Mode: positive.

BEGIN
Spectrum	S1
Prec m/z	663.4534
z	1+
383.1407 | 523 C22H24O4P+
439.2044 | 2993 C26H32O4P+
440.2083 | 881
495.2660 | 10000 C30H40O4P+ loss of C12H24
496.2701 | 3396
497.2715 | 513
551.3293 | 8042 C34H48O4P+ loss of C8H16
552.3319 | 2482
553.3372 | 542
607.3906 | 4783 C38H56O4P+ loss of C4H8
608.3946 | 1810
609.3992 | 502
663.4529 | 2047 C42H64O4P+ (precursor)
END
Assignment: Putatively Tris(2,4-di-tert-butylphenyl)phosphate (C42H63O4P, [M+H]+): CC(C)(C)c1ccc(OP(=O)(Oc2ccc(C(C)(C)C)cc2C(C)(C)C)Oc2ccc(C(C)(C)C)cc2C(C)(C)C)c(C(C)(C)C)c1. (Organic acids and derivatives > Organic phosphoric acids and derivatives). tR 11.7 min.

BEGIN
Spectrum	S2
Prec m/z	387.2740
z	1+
178.1206 | 2086 C9H17NNaO+
179.1236 | 212
196.1306 | 329
205.1315 | 10000 C10H18N2NaO+ loss of C10H18N2O
206.1344 | 1399
END
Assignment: Ion formula C20H36N4NaO2+; adduct and structure open. tR 4.1 min.

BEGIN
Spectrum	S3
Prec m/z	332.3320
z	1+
91.0546 | 6304 C7H7+
92.0572 | 346
240.2691 | 10000 C16H34N+ loss of C7H8
241.2721 | 1677
332.3317 | 9189 C23H42N+ (precursor)
END
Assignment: Benzyl-dimethyl-tetradecylammonium, CCCCCCCCCCCCCC[N+](C)(C)Cc1ccccc1 or a close isomer (C23H42N, [M]+). tR 7.9 min.
Ranked candidates for C23H42N [M]+: Benzyl-dimethyl-tetradecylammonium, CCCCCCCCCCCCCC[N+](C)(C)Cc1ccccc1, p=0.97; not listed, p=0.03

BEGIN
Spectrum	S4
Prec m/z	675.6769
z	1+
83.0856 | 233
95.0866 | 253
97.1012 | 342
109.1015 | 226
111.0813 | 222
111.1167 | 419 C8H15+
114.0914 | 388
121.1000 | 245
128.1068 | 354
135.1164 | 412 C10H15+
139.1127 | 237
142.1227 | 349
149.1320 | 406 C11H17+
156.1391 | 298
163.1485 | 280
170.1534 | 250
184.1710 | 256
198.1859 | 244
212.2009 | 362
254.2474 | 258
268.2651 | 236
303.3047 | 1221 C22H39+
304.3076 | 308
321.3156 | 2408 C22H41O+
322.3184 | 518
338.3425 | 10000 C22H44NO+
339.3458 | 2561
340.3524 | 526
END
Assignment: Ion formula C44H87N2O2+; adduct and structure open. Likely class: Fatty Acyls. tR 9.7 min.

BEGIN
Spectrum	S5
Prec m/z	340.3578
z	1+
71.0505 | 81
88.0760 | 1167 C4H10NO+
142.9373 | 50
270.3137 | 75
338.3422 | 271
340.3576 | 10000 C22H46NO+ (precursor)
END
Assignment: Likely formula C22H45NO ([M+H]+, ion C22H46NO+). tR 10.0 min.
Ranked candidates for C22H45NO [M+H]+: N-octadecylbutanamide, CCCCCCCCCCCCCCCCCCNC(=O)CCC, p=0.35; 4-octadecylmorpholine, CCCCCCCCCCCCCCCCCCN1CCOCC1, p=0.04; Docosanamide, CCCCCCCCCCCCCCCCCCCCCC(N)=O, p=0.04; 2-methyl-N-octadecylpropanamide, CCCCCCCCCCCCCCCCCCNC(=O)C(C)C, p=0.03; not listed, p=0.54

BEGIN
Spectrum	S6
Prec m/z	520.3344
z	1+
89.0609 | 5342 C4H9O2+ from *CCOCCO
133.0865 | 10000 C6H13O3+ from *CCOCCOCCO
177.1119 | 4546 C8H17O4+ from *CCOCCOCCOCCO
221.1372 | 2861
285.0724 | 1304
503.3047 | 2153
END
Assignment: [M+NH4]+ of C22H46O12: undecaethylene glycol, OCCOCCOCCOCCOCCOCCOCCOCCOCCOCCOCCO. Likely class: Organooxygen compounds. tR 3.7 min.
Ranked candidates for C22H46O12 [M+NH4]+: undecaethylene glycol, OCCOCCOCCOCCOCCOCCOCCOCCOCCOCCOCCO, p=0.93; not listed, p=0.07

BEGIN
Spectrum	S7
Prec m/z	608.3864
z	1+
87.0434 | 952 C4H7O2+
89.0605 | 4580 C4H9O2+
131.0733 | 952
133.0865 | 10000 C6H13O3+
145.0486 | 861
177.1123 | 3821 C8H17O4+
221.1393 | 1013 C10H21O5+
287.1555 | 1600
341.0952 | 892
343.1134 | 1145
591.3555 | 2786
END
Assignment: Level 3: C26H54O14 | [M+NH4]+ | HO-PEG13-OH or isomer | OCCOCCOCCOCCOCCOCCOCCOCCOCCOCCOCCOCCOCCO. tR 3.9 min.

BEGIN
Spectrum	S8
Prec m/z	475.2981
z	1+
147.1190 | 268
251.0467 | 9863 C12H12O4P+
252.0492 | 1200
269.0563 | 213
307.1095 | 10000 C16H20O4P+ loss of C12H24
308.1147 | 2186
309.1126 | 271
363.1728 | 9106 C20H28O4P+ loss of C8H16
364.1754 | 2245
365.1812 | 264
419.2349 | 674 C24H36O4P+ loss of C4H8
420.2413 | 273
END
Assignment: Likely formula C28H43O4P ([M+H]+, ion C28H44O4P+). Likely class: Organic phosphoric acids and derivatives. tR 8.0 min.
Ranked candidates for C28H43O4P [M+H]+: bis(2,4-ditert-butylphenyl) hydrogen phosphate, CC(C)(C)c1ccc(OP(=O)(O)Oc2ccc(C(C)(C)C)cc2C(C)(C)C)c(C(C)(C)C)c1, p=0.30; bis(2,6-ditert-butylphenyl) hydrogen phosphate, CC(C)(C)c1cccc(C(C)(C)C)c1OP(=O)(O)Oc1c(C(C)(C)C)cccc1C(C)(C)C, p=0.07; CC(C)(C)CC(C)(C)c1ccc(OP(=O)(O)Oc2ccc(C(C)(C)CC(C)(C)C)cc2)cc1, p=0.04; bis(3,5-ditert-butylphenyl) hydrogen phosphate, CC(C)(C)c1cc(OP(=O)(O)Oc2cc(C(C)(C)C)cc(C(C)(C)C)c2)cc(C(C)(C)C)c1, p=0.03; not listed, p=0.56

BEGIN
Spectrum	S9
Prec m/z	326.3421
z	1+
74.0616 | 386
266.2903 | 142
284.2131 | 137
284.2950 | 4680 C18H38NO+ loss of C3H6
285.3001 | 977
324.3367 | 242
326.3417 | 10000
END
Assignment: Ion formula C21H44NO+; adduct and structure open. tR 9.8 min.

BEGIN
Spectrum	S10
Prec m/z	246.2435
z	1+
58.0676 | 975
59.0712 | 288
69.0712 | 951
81.0703 | 320 C6H9+ loss of C8H23NO2
83.0864 | 1075 C6H11+ loss of C8H21NO2
84.0819 | 575 C5H10N+ loss of C9H22O2
85.1012 | 1289 C6H13+ loss of C8H19NO2
95.0859 | 1216 C7H11+ loss of C7H21NO2
97.1000 | 953
99.0801 | 212 C6H11O+ loss of C8H21NO
100.1120 | 504 C6H14N+ loss of C8H18O2
109.1013 | 464 C8H13+ loss of C6H19NO2
111.1167 | 733 C8H15+ loss of C6H17NO2
113.0962 | 2720 C7H13O+ loss of C7H19NO
114.1002 | 268
114.1273 | 683 C7H16N+ loss of C7H16O2
127.1115 | 290 C8H15O+ loss of C6H17NO
130.1206 | 202
141.1265 | 186
183.1737 | 4270 C12H23O+ loss of C2H9NO
184.1788 | 881
185.1940 | 240
210.2225 | 420 C14H28N+ loss of 2 H2O
226.2167 | 1201
228.2319 | 3467 C14H30NO+ loss of H2O
229.2374 | 433
244.2273 | 4006
246.2433 | 10000 C14H32NO2+ (precursor)
END
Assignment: Ion formula C14H32NO2+; adduct and structure open. tR 5.7 min.

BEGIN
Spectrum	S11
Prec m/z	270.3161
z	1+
85.1023 | 356 C6H13+ loss of C12H27N
168.0830 | 383
182.0964 | 343
228.2693 | 1852 C15H34N+ loss of C3H6
268.3011 | 709
270.3165 | 10000 C18H40N+ (precursor)
END
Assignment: Ion formula C18H40N+; adduct and structure open. Likely class: Organonitrogen compounds. tR 8.1 min.

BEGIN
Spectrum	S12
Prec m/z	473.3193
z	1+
147.1152 | 231
249.0680 | 2278 C13H14O3P+
250.0721 | 476
305.1314 | 4937 C17H22O3P+ loss of C12H24
306.1347 | 1140
361.1288 | 287
361.1935 | 10000 C21H30O3P+ loss of C8H16
362.1980 | 2588
363.1960 | 355
417.2554 | 1625 C25H38O3P+ loss of C4H8
418.2588 | 615
473.3204 | 353 C29H46O3P+ (precursor)
END
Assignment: Likely formula C29H45O3P ([M+H]+, ion C29H46O3P+). Likely class: Benzene and substituted derivatives. tR 9.8 min.
Ranked candidates for C29H45O3P [M+H]+: CC(C)(C)c1ccc(OP(C)(=O)Oc2ccc(C(C)(C)C)cc2C(C)(C)C)c(C(C)(C)C)c1, p=0.25; bis(2,4-ditert-butylphenyl) methyl phosphite, COP(Oc1ccc(C(C)(C)C)cc1C(C)(C)C)Oc1ccc(C(C)(C)C)cc1C(C)(C)C, p=0.14; Cc1cc(C(C)(C)C)c(OP(O)Oc2ccc(C(C)(C)C)cc2C(C)(C)C)c(C(C)(C)C)c1, p=0.11; not listed, p=0.50

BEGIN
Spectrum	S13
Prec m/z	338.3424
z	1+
69.0708 | 3008 C5H9+
81.0706 | 3335 C6H9+
83.0861 | 7505 C6H11+
86.0603 | 2266 C4H8NO+
93.0705 | 3296 C7H9+
95.0856 | 5884 C7H11+
97.0651 | 4683 C6H9O+
97.1017 | 8882 C7H13+
100.0761 | 4800 C5H10NO+
107.0859 | 5537 C8H11+
109.1017 | 4226 C8H13+
111.0804 | 5327 C7H11O+
111.1171 | 4062 C8H15+
114.0916 | 6948 C6H12NO+
121.1009 | 7324 C9H13+
125.0963 | 4214 C8H13O+
128.1074 | 5068 C7H14NO+
135.1169 | 10000 C10H15+
139.1118 | 3931 C9H15O+ loss of C13H29N
142.1224 | 3477 C8H16NO+ loss of C14H28
149.1329 | 7300 C11H17+ loss of C11H27NO
153.1276 | 2925 C10H17O+ loss of C12H27N
163.1478 | 3250 C12H19+ loss of C10H25NO
177.1644 | 2328 C13H21+ loss of C9H23NO
296.3315 | 2949 C20H42N+ loss of C2H2O
303.3051 | 4199 C22H39+ loss of H2O + NH3
321.3163 | 3848 C22H41O+ loss of NH3
338.3425 | 9502 C22H44NO+ (precursor)
END
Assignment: Ion formula C22H44NO+; adduct and structure open. tR 9.7 min.

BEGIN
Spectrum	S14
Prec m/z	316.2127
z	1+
81.0710 | 1030 C6H9+
84.0822 | 320
95.0846 | 240
102.0919 | 10000 C5H12NO+
103.0948 | 550
105.0339 | 277
115.0397 | 1302 C5H7O3+
123.1161 | 3545 C9H15+ loss of C7H15NO5
124.1212 | 342
128.1071 | 1597 C7H14NO+ loss of C9H16O4
149.0595 | 786 C9H9O2+ loss of C7H21NO3
150.0609 | 204
316.2126 | 2399 C16H30NO5+ (precursor)
END
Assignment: Likely formula C16H29NO5 ([M+H]+, ion C16H30NO5+). tR 5.1 min.
Ranked candidates for C16H29NO5 [M+H]+: COC(=O)CCC(=O)OCCN1C(C)(C)CC(O)CC1(C)C, p=0.11; CC1(C)CC(OC(=O)CCCC(=O)O)CC(C)(C)N1CCO (in silico), p=0.03; COC(=O)CCC(=O)OC1CC(C)(C)N(CCO)C(C)(C)C1 (in silico), p=0.03; not listed, p=0.83

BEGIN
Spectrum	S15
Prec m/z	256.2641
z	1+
58.0676 | 84
72.0457 | 126
100.0759 | 122 C5H10NO+ loss of C11H24
102.0913 | 260 C5H12NO+ loss of C11H22
116.1073 | 549 C6H14NO+ loss of C10H20
130.1225 | 338 C7H16NO+ loss of C9H18
144.1384 | 93 C8H18NO+ loss of C8H16
240.2690 | 502
241.2723 | 69
256.2641 | 10000 C16H34NO+ (precursor)
END
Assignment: Ion formula C16H34NO+; adduct and structure open. tR 8.4 min.

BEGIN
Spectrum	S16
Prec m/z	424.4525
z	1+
212.2361 | 84
226.2170 | 67
228.2325 | 2639 C14H30NO+ loss of C14H28
229.2375 | 310
240.2717 | 58
254.2473 | 99
254.2842 | 75
256.2639 | 2517 C16H34NO+ loss of C12H24
257.2668 | 408
366.3795 | 128
366.4149 | 105
367.3823 | 61
370.4012 | 89
424.4521 | 10000 C28H58NO+ (precursor)
END
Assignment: Ion formula C28H58NO+; adduct and structure open. tR 9.4 min.

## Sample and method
Source given for the study: food metagenome
Acquired on: maXis
Method: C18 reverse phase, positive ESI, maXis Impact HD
Extract: ethanol-water (9:1)
Title: GFOP - Food - Plate1-26;28
Repository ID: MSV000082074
